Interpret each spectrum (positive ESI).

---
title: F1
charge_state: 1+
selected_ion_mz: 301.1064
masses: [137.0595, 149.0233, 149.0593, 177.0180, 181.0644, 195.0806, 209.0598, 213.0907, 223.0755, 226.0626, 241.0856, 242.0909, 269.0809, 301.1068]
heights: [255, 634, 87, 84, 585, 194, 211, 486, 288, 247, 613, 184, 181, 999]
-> Likely formula C17H16O5 ([M+H]+, ion C17H17O5+). Observed at 9.5 min.
Candidates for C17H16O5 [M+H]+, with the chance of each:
  COc1cc(C=Cc2cc(C=O)c(O)c(OC)c2)ccc1O: 0.10
  none of these: 0.90
Peak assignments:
  m/z 137.0595 C8H9O2+
  m/z 149.0233 C8H5O3+
  m/z 149.0593 C9H9O2+
  m/z 177.0180 C9H5O4+
  m/z 181.0644 C13H9O+
  m/z 195.0806 C14H11O+
  m/z 209.0598 C14H9O2+ (loss of C3H8O3)
  m/z 213.0907 C14H13O2+ (loss of C3H4O3)
  m/z 223.0755 C15H11O2+ (loss of C2H6O3)
  m/z 226.0626 C14H10O3+•
  m/z 241.0856 C15H13O3+ (loss of C2H4O2)
  m/z 269.0809 C16H13O4+ (loss of CH4O)
  m/z 301.1068 C17H17O5+ precursor

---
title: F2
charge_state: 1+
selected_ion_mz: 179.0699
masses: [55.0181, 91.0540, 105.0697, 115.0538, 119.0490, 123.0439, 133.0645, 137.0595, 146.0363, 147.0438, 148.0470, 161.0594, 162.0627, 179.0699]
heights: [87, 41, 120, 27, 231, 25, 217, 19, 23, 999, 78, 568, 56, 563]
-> [M+H]+, C10H10O3, C(=O)C=Cc1ccc(O)c(OC)c1, Coniferyl aldehyde [level 2]. Observed at 9.5 min.
Peak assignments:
  m/z 55.0181 C3H3O+
  m/z 91.0540 C7H7+ benzyl/tropylium
  m/z 105.0697 C8H9+ (loss of C2H2O3)
  m/z 115.0538 C9H7+ (loss of CH2O2 + H2O)
  m/z 119.0490 C8H7O+ (loss of C2H4O2)
  m/z 123.0439 C7H7O2+ (piece *c1ccc(O)c(OC)c1)
  m/z 133.0645 C9H9O+ (loss of CH2O2)
  m/z 137.0595 C8H9O2+ (loss of C2H2O)
  m/z 147.0438 C9H7O2+ coumaroyl acylium
  m/z 161.0594 C10H9O2+ (loss of H2O)
  m/z 179.0699 C10H11O3+ precursor

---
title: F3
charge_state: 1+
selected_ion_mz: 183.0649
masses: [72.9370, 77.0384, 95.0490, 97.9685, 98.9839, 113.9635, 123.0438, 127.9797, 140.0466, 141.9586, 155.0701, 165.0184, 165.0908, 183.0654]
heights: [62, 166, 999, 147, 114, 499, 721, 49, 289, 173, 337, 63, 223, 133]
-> Likely formula C9H10O4 ([M+H]+, ion C9H11O4+). Observed at 9.5 min.
Candidates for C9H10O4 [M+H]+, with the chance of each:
  Syringaldehyde, COc1cc(C=O)cc(OC)c1O: 0.38
  none of these: 0.62
Peak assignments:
  m/z 77.0384 C6H5+
  m/z 95.0490 C6H7O+ (loss of C3H4O3)
  m/z 123.0438 C7H7O2+ (loss of C2H4O2)
  m/z 140.0466 C7H8O3+•
  m/z 155.0701 C8H11O3+ (loss of CO)
  m/z 183.0654 C9H11O4+ precursor

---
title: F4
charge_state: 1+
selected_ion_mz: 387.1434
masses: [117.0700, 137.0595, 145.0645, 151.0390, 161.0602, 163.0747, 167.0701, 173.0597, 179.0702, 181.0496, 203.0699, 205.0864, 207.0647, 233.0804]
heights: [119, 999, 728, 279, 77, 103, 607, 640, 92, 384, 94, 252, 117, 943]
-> The ion is C21H23O7+. Observed at 9.5 min.
Peak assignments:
  m/z 117.0700 C9H9+
  m/z 137.0595 C8H9O2+
  m/z 145.0645 C10H9O+
  m/z 151.0390 C8H7O3+
  m/z 161.0602 C10H9O2+
  m/z 163.0747 C10H11O2+
  m/z 167.0701 C9H11O3+
  m/z 173.0597 C11H9O2+
  m/z 179.0702 C10H11O3+
  m/z 181.0496 C9H9O4+
  m/z 203.0699 C12H11O3+
  m/z 205.0864 C12H13O3+
  m/z 207.0647 C11H11O4+
  m/z 233.0804 C13H13O4+

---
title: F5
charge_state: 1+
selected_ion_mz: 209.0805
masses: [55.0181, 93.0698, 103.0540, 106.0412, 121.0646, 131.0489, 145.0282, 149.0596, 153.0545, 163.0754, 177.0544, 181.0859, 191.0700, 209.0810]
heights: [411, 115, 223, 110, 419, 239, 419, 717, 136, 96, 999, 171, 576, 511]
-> Likely formula C11H12O4 ([M+H]+, ion C11H13O4+). Observed at 9.5 min.
Candidates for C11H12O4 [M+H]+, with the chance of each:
  Sinapaldehyde, COc1cc(C=CC=O)cc(OC)c1O: 0.17
  Methyl ferulate, COC(=O)C=Cc1ccc(O)c(OC)c1: 0.04
  none of these: 0.79
Peak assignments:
  m/z 55.0181 C3H3O+
  m/z 93.0698 C7H9+
  m/z 103.0540 C8H7+
  m/z 106.0412 C7H6O+•
  m/z 121.0646 C8H9O+ (loss of C3H4O3)
  m/z 131.0489 C9H7O+ (loss of C2H6O3)
  m/z 145.0282 C9H5O2+ (loss of C2H8O2)
  m/z 149.0596 C9H9O2+ (loss of C2H4O2)
  m/z 153.0545 C8H9O3+ (loss of C3H4O)
  m/z 163.0754 C10H11O2+ (loss of CH2O2)
  m/z 177.0544 C10H9O3+ (loss of CH4O)
  m/z 181.0859 C10H13O3+ (loss of CO)
  m/z 191.0700 C11H11O3+ (loss of H2O)
  m/z 209.0810 C11H13O4+ precursor

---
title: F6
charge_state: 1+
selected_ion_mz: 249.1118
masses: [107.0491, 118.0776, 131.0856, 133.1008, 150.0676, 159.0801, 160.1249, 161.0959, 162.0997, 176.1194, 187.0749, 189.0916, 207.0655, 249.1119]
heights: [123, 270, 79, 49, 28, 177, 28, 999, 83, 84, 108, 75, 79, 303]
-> The ion is C14H17O4+. Observed at 9.5 min.
Peak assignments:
  m/z 107.0491 C7H7O+
  m/z 118.0776 C9H10+•
  m/z 131.0856 C10H11+
  m/z 133.1008 C10H13+
  m/z 159.0801 C11H11O+ (loss of C3H6O3)
  m/z 161.0959 C11H13O+ (loss of C3H4O3)
  m/z 187.0749 C12H11O2+ (loss of C2H6O2)
  m/z 189.0916 C12H13O2+ (loss of C2H4O2)
  m/z 207.0655 C11H11O4+ (loss of C3H6)
  m/z 249.1119 C14H17O4+ precursor

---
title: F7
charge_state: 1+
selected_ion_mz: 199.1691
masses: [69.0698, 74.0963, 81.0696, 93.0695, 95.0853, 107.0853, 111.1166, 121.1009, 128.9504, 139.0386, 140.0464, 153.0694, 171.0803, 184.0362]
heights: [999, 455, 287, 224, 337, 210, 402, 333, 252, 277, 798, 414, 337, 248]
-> Likely formula C12H22O2 ([M+H]+, ion C12H23O2+). Observed at 9.6 min.
Peak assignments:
  m/z 69.0698 C5H9+
  m/z 81.0696 C6H9+
  m/z 93.0695 C7H9+
  m/z 95.0853 C7H11+
  m/z 107.0853 C8H11+ (loss of C4H12O2)
  m/z 111.1166 C8H15+ (loss of C4H8O2)
  m/z 121.1009 C9H13+ (loss of C3H10O2)

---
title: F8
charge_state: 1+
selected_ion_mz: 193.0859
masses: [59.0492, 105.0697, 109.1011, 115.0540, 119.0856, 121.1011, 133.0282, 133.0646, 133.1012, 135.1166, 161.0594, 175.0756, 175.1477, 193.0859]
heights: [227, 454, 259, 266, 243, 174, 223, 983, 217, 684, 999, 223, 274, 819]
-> The ion is C11H13O3+. Observed at 9.6 min.
Peak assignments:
  m/z 59.0492 C3H7O+
  m/z 105.0697 C8H9+ (loss of C3H4O3)
  m/z 109.1011 C8H13+ (loss of C3O3)
  m/z 115.0540 C9H7+ (loss of C2H6O3)
  m/z 119.0856 C9H11+ (loss of C2H2O3)
  m/z 121.1011 C9H13+ (loss of C2O3)
  m/z 133.0282 C8H5O2+ (loss of C3H8O)
  m/z 133.0646 C9H9O+ (loss of C2H4O2)
  m/z 161.0594 C10H9O2+ (loss of CH4O)
  m/z 175.0756 C11H11O2+ (loss of H2O)
  m/z 193.0859 C11H13O3+ precursor

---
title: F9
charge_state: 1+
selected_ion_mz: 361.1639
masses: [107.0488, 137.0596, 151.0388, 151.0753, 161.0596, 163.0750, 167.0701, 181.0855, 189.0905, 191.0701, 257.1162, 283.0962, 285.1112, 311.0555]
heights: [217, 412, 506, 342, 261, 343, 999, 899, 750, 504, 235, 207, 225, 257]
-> The ion is C20H25O6+. Observed at 9.6 min.
Peak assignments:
  m/z 107.0488 C7H7O+
  m/z 137.0596 C8H9O2+
  m/z 151.0388 C8H7O3+
  m/z 151.0753 C9H11O2+
  m/z 161.0596 C10H9O2+
  m/z 163.0750 C10H11O2+
  m/z 167.0701 C9H11O3+
  m/z 181.0855 C10H13O3+
  m/z 189.0905 C12H13O2+
  m/z 191.0701 C11H11O3+
  m/z 257.1162 C16H17O3+
  m/z 283.0962 C17H15O4+ (loss of C3H10O2)
  m/z 285.1112 C17H17O4+ (loss of C3H8O2)

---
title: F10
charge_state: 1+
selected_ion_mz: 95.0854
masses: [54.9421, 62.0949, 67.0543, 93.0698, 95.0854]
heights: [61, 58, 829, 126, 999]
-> The ion is C7H11+. Observed at 9.6 min.
Peak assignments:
  m/z 67.0543 C5H7+ (loss of C2H4)
  m/z 95.0854 C7H11+ precursor

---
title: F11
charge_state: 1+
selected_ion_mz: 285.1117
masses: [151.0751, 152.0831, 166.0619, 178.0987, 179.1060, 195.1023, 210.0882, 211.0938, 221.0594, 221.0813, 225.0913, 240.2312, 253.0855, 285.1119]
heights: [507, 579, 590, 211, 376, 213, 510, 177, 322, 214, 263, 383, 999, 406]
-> The ion is C17H17O4+. Observed at 9.7 min.
Peak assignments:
  m/z 151.0751 C9H11O2+
  m/z 152.0831 C9H12O2+•
  m/z 166.0619 C9H10O3+•
  m/z 178.0987 C11H14O2+•
  m/z 210.0882 C11H14O4+•
  m/z 221.0594 C15H9O2+ (loss of C2H8O2)
  m/z 221.0813 C12H13O4+ (loss of C5H4)
  m/z 225.0913 C15H13O2+ (loss of C2H4O2)
  m/z 253.0855 C16H13O3+ (loss of CH4O)
  m/z 285.1119 C17H17O4+ precursor

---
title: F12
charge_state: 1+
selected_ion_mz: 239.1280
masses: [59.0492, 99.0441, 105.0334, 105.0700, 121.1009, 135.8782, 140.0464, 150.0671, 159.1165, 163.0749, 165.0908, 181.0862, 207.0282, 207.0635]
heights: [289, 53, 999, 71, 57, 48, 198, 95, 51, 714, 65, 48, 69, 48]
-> Likely formula C13H18O4 ([M+H]+, ion C13H19O4+). Observed at 9.7 min.
Candidates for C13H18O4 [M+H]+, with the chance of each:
  2-[2-(2-methoxyethoxy)ethoxy]-1-phenylethanone, COCCOCCOCC(=O)c1ccccc1: 0.14
  1-(2-hydroxypropoxy)propan-2-yl benzoate, CC(O)COCC(C)OC(=O)c1ccccc1: 0.09
  none of these: 0.77
Peak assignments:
  m/z 59.0492 C3H7O+
  m/z 99.0441 C5H7O2+
  m/z 105.0334 C7H5O+
  m/z 105.0700 C8H9+
  m/z 121.1009 C9H13+
  m/z 140.0464 C7H8O3+•
  m/z 159.1165 C12H15+ (loss of CH4O4)
  m/z 163.0749 C10H11O2+ (loss of C3H8O2)
  m/z 165.0908 C10H13O2+ (loss of C3H6O2)
  m/z 181.0862 C10H13O3+ (loss of C3H6O)

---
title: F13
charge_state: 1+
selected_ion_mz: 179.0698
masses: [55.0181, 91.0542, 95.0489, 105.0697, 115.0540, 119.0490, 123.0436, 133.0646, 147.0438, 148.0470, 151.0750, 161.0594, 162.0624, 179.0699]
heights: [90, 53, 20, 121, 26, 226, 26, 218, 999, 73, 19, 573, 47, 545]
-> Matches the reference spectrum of Coniferyl aldehyde. Formula C10H10O3, ion [M+H]+, structure COc1cc(C=CC=O)ccc1O. Observed at 9.7 min.
Peak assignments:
  m/z 55.0181 C3H3O+
  m/z 91.0542 C7H7+ benzyl/tropylium
  m/z 95.0489 C6H7O+ (loss of C4H4O2)
  m/z 105.0697 C8H9+ (loss of C2H2O3)
  m/z 115.0540 C9H7+ (loss of CH2O2 + H2O)
  m/z 119.0490 C8H7O+ (loss of C2H4O2)
  m/z 123.0436 C7H7O2+ (piece *c1ccc(O)c(OC)c1)
  m/z 133.0646 C9H9O+ (loss of CH2O2)
  m/z 147.0438 C9H7O2+ coumaroyl acylium
  m/z 151.0750 C9H11O2+ (loss of CO)
  m/z 161.0594 C10H9O2+ (loss of H2O)
  m/z 179.0699 C10H11O3+ precursor

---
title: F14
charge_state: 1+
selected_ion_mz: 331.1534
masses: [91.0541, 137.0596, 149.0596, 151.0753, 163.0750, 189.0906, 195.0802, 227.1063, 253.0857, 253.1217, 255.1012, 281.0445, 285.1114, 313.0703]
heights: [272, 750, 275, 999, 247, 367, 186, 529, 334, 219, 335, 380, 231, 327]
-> Likely formula C19H22O5 ([M+H]+, ion C19H23O5+). Observed at 9.7 min.
Peak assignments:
  m/z 91.0541 C7H7+
  m/z 137.0596 C8H9O2+
  m/z 149.0596 C9H9O2+
  m/z 151.0753 C9H11O2+
  m/z 163.0750 C10H11O2+
  m/z 189.0906 C12H13O2+
  m/z 195.0802 C14H11O+
  m/z 227.1063 C15H15O2+
  m/z 253.0857 C16H13O3+ (loss of C3H10O2)
  m/z 253.1217 C17H17O2+ (loss of C2H6O3)
  m/z 255.1012 C16H15O3+ (loss of C3H8O2)
  m/z 285.1114 C17H17O4+ (loss of C2H6O)

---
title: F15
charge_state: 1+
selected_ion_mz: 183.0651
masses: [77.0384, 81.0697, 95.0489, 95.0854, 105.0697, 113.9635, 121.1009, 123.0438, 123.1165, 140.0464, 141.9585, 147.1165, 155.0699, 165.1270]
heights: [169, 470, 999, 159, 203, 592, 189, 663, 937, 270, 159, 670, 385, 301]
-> Likely formula C9H10O4 ([M+H]+, ion C9H11O4+). Observed at 9.7 min.
Candidates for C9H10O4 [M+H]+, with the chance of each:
  Syringaldehyde, COc1cc(C=O)cc(OC)c1O: 0.35
  none of these: 0.65
Peak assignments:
  m/z 77.0384 C6H5+
  m/z 81.0697 C6H9+
  m/z 95.0489 C6H7O+ (loss of C3H4O3)
  m/z 95.0854 C7H11+ (loss of C2O4)
  m/z 105.0697 C8H9+ (loss of CH2O4)
  m/z 123.0438 C7H7O2+ (loss of C2H4O2)
  m/z 140.0464 C7H8O3+•
  m/z 155.0699 C8H11O3+ (loss of CO)

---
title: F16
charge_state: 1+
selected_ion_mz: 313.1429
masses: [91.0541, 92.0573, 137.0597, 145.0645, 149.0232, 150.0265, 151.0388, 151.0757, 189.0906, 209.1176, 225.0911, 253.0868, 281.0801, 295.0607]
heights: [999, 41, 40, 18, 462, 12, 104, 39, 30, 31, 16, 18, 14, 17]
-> The ion is C19H21O4+. Likely class: Benzene and substituted derivatives. Observed at 9.7 min.
Peak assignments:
  m/z 91.0541 C7H7+
  m/z 149.0232 C8H5O3+
  m/z 151.0388 C8H7O3+

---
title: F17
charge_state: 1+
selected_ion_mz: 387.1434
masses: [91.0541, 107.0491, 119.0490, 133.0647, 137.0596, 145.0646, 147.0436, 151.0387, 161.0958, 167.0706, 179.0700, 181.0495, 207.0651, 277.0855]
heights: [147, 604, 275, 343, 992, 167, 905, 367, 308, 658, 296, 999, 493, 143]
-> Best ion formula, uncertain: C21H23O7+. Observed at 9.7 min.
Peak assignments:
  m/z 91.0541 C7H7+
  m/z 107.0491 C7H7O+
  m/z 119.0490 C8H7O+
  m/z 133.0647 C9H9O+
  m/z 137.0596 C8H9O2+
  m/z 145.0646 C10H9O+
  m/z 147.0436 C9H7O2+
  m/z 151.0387 C8H7O3+
  m/z 161.0958 C11H13O+
  m/z 167.0706 C9H11O3+
  m/z 179.0700 C10H11O3+
  m/z 181.0495 C9H9O4+
  m/z 207.0651 C11H11O4+
  m/z 277.0855 C18H13O3+

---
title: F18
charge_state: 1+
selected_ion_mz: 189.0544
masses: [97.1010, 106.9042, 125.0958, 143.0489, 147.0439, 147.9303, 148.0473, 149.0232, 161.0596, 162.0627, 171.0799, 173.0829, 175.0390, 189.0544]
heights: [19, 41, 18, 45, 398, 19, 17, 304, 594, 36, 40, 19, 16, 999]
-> The ion is C11H9O3+. Observed at 9.7 min.
Peak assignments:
  m/z 143.0489 C10H7O+ (loss of CH2O2)
  m/z 147.0439 C9H7O2+ (loss of C2H2O)
  m/z 149.0232 C8H5O3+ (loss of C3H4)
  m/z 161.0596 C10H9O2+ (loss of CO)
  m/z 189.0544 C11H9O3+ precursor

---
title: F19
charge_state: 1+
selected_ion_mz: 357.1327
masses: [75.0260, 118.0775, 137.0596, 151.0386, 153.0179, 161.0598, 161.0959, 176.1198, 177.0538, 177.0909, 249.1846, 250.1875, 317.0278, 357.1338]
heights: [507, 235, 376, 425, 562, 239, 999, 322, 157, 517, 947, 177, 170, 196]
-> The ion is C20H21O6+. Observed at 9.7 min.
Candidates, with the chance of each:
  Pluviatilol, COc1cc(C2OCC3C(c4ccc5c(c4)OCO5)OCC23)ccc1O as [M+H]+: 0.08
  6-hydroxypinoresinol, COc1cc(C2OCC3C2COC3(O)c2ccc(O)c(OC)c2)ccc1O as [M+H-H2O]+: 0.04
  Balanophonin, COc1cc(C2Oc3c(OC)cc(C=CC=O)cc3C2CO)ccc1O as [M+H]+: 0.04
  none of these: 0.84
Peak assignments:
  m/z 118.0775 C9H10+•
  m/z 137.0596 C8H9O2+
  m/z 151.0386 C8H7O3+
  m/z 153.0179 C7H5O4+
  m/z 161.0598 C10H9O2+
  m/z 161.0959 C11H13O+
  m/z 176.1198 C12H16O+•
  m/z 177.0538 C10H9O3+
  m/z 177.0909 C11H13O2+
  m/z 357.1338 C20H21O6+ precursor

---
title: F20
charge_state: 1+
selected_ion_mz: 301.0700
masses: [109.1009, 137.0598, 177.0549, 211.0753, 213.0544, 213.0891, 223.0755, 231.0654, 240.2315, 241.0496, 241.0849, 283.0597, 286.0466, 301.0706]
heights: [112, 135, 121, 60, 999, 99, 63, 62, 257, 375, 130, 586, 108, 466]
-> The ion is C16H13O6+. Observed at 9.7 min.
Peak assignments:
  m/z 137.0598 C8H9O2+
  m/z 177.0549 C10H9O3+
  m/z 211.0753 C14H11O2+ (loss of C2H2O4)
  m/z 213.0544 C13H9O3+ (loss of C3H4O3)
  m/z 223.0755 C15H11O2+ (loss of CH2O4)
  m/z 231.0654 C13H11O4+ (loss of C3H2O2)
  m/z 241.0496 C14H9O4+ (loss of C2H4O2)
  m/z 283.0597 C16H11O5+ (loss of H2O)
  m/z 286.0466 C15H10O6+•
  m/z 301.0706 C16H13O6+ precursor

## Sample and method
Listed for the study as a whole: Aspergillaceae sp., Meruliaceae sp.
Mass spectrometer: Q Exactive Plus
This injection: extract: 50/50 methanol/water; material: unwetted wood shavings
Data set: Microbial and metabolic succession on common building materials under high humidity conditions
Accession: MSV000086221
